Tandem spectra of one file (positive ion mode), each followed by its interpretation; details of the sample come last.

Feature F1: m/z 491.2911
strong (>30%): 57.069 [C4H9+] 323.103 [C16H20O5P+] 379.163 [C20H28O5P+] 435.231 [C24H36O5P+]
medium (5-30%): 149.095 [C10H13O+] 205.159 [C14H21O+] 267.038 491.292 [precursor]
weak (<5%): 286.132
Interpretation: Ion C28H44O5P+, likely [M+H]+ of C28H43O5P; structure open. Confidence 0.97.

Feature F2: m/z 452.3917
strong (>30%): 89.059 133.088
medium (5-30%): 45.032 [C2H5O+] 57.069 [C4H9+] 117.095 151.093 177.106 239.141 239.145 340.100
Interpretation: The ion is C24H54NO6+. Class: Organooxygen compounds. Confidence 0.99.

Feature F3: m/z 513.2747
strong (>30%): 513.275 [precursor]
medium (5-30%): 307.108 457.207 [C24H35NaO5P+]
weak (<5%): 89.060 133.080 307.091 401.146 [C20H27NaO5P+] 435.178 435.216 491.292
Interpretation: Ion C28H43NaO5P+, likely [M+Na]+ of C28H43O5P; structure open. This ion alone may not settle the call. Confidence 0.90.

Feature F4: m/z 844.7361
strong (>30%): 547.472 [C35H63O4+] 573.489 [C37H65O4+]
medium (5-30%): 545.449 549.489 [C35H65O4+] 571.475 [C37H63O4+] 575.496 599.502 [C39H67O4+] 601.526 827.722 844.734 [precursor]
Interpretation: Ion C53H98NO6+, likely [M+NH4]+ of C53H94O6; structure open. Class: Glycerolipids. Confidence 0.97.

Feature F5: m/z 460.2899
strong (>30%): 89.059 [C4H9O2+] 133.088 195.126 363.295 363.314 [C20H43O5+]
medium (5-30%): 45.034 [C2H5O+] 57.069 [C4H9+] 71.086 [C5H11+] 85.101 [C6H13+] 177.116
Interpretation: The ion is C20H46NO8S+. Class: Organic sulfuric acids and derivatives. Confidence 0.99.
